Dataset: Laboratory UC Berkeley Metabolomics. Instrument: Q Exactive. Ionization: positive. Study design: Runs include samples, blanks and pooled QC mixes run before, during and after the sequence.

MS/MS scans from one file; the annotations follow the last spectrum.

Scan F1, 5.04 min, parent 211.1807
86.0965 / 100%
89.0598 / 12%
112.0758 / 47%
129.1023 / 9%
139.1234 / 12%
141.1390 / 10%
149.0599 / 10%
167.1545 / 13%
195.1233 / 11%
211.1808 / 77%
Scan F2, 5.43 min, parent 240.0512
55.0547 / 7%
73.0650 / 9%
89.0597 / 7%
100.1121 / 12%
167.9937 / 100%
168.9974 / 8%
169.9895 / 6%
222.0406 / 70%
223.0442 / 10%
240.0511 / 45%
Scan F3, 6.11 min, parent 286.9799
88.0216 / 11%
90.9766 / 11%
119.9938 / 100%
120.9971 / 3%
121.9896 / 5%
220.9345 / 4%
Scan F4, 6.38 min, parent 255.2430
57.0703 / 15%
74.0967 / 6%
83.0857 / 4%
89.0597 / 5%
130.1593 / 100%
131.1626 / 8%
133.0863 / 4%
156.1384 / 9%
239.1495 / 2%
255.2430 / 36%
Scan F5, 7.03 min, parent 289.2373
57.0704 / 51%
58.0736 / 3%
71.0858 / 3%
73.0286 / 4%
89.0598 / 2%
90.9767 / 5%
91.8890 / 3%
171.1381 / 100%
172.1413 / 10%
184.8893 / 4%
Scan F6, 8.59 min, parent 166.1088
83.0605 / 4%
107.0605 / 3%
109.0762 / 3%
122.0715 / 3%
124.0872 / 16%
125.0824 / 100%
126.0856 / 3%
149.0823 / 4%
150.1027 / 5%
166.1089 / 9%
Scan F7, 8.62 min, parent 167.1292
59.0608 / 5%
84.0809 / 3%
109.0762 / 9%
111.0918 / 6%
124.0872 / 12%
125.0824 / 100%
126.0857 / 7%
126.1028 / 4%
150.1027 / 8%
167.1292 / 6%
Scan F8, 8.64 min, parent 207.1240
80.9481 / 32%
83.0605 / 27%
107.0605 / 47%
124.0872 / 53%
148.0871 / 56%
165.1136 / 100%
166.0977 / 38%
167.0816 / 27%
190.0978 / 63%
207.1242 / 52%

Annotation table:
F1 (211.1807): Ion C12H23N2O+, likely [M+H]+ of C12H22N2O; structure open.
Fragment ions: 86.0965 C5H12N+ | 112.0758 C6H10NO+ | 129.1023 C6H13N2O+ | 139.1234 C8H15N2+ | 141.1390 C8H17N2+ | 167.1545 C10H19N2+ | 211.1808 C12H23N2O+ precursor
Structure candidates for C12H22N2O [M+H]+, most likely first: N-cyclohexylpiperidine-1-carboxamide, O=C(NC1CCCCC1)N1CCCCC1: 0.14 | none of these: 0.86
F2 (240.0512): Ion C11H14NOS2+, likely [M+H]+ of C11H13NOS2; structure open. Class: Benzothiazoles.
Fragment ions: 55.0547 C4H7+ | 73.0650 C4H9O+ | 167.9937 C7H6NS2+ | 222.0406 C11H12NS2+ | 240.0511 C11H14NOS2+ precursor
Structure candidates for C11H13NOS2 [M+H]+, most likely first: 3-(1,3-benzothiazol-2-ylsulfanyl)butan-2-ol, CC(O)C(C)Sc1nc2ccccc2s1: 0.23 | 1-(1,3-benzothiazol-2-ylsulfanyl)butan-2-ol, CCC(O)CSc1nc2ccccc2s1: 0.16 | 4-(1,3-benzothiazol-2-ylsulfanyl)butan-2-ol, CC(O)CCSc1nc2ccccc2s1: 0.05 | none of these: 0.56
F3 (286.9799): No annotation.
F4 (255.2430): Ion C15H31N2O+, likely [M+H]+ of C15H30N2O; structure open. Class: Organic carbonic acids and derivatives.
Fragment ions: 57.0703 C4H9+ | 74.0967 C4H12N+ | 130.1593 C8H20N+ | 156.1384 C9H18NO+ | 255.2430 C15H31N2O+ precursor
Structure candidates for C15H30N2O [M+H]+, most likely first: 1,1-dibutyl-3-cyclohexylurea, CCCCN(CCCC)C(=O)NC1CCCCC1: 0.32 | 3-cyclohexyl-1,1-bis(2-methylpropyl)urea, CC(C)CN(CC(C)C)C(=O)NC1CCCCC1: 0.17 | none of these: 0.51
F5 (289.2373): Ion C16H33O4+, likely [M+H]+ of C16H32O4; structure open. Class: Fatty Acyls.
Fragment ions: 57.0704 C4H9+ | 171.1381 C10H19O2+
Structure candidates for C16H32O4 [M+H]+, most likely first: 2-(2-butoxyethoxy)ethyl 2-ethylhexanoate, CCCCOCCOCCOC(=O)C(CC)CCCC: 0.51 | none of these: 0.49
F6 (166.1088): Composition C7H12N5+; not identified further.
Fragment ions: 83.0605 C4H7N2+ | 124.0872 C6H10N3+ | 125.0824 C5H9N4+ | 149.0823 C7H9N4+ | 166.1089 C7H12N5+ precursor
F7 (167.1292): Composition C8H15N4+; not identified further.
Fragment ions: 59.0608 C2H7N2+ | 109.0762 C6H9N2+ | 111.0918 C6H11N2+ | 124.0872 C6H10N3+ | 125.0824 C5H9N4+ | 150.1027 C8H12N3+ | 167.1292 C8H15N4+ precursor
F8 (207.1240): Composition C10H15N4O+; not identified further.
Fragment ions: 83.0605 C4H7N2+ | 107.0605 C6H7N2+ | 124.0872 C6H10N3+ | 148.0871 C8H10N3+ | 165.1136 C8H13N4+ | 166.0977 C8H12N3O+ | 190.0978 C10H12N3O+ | 207.1242 C10H15N4O+ precursor
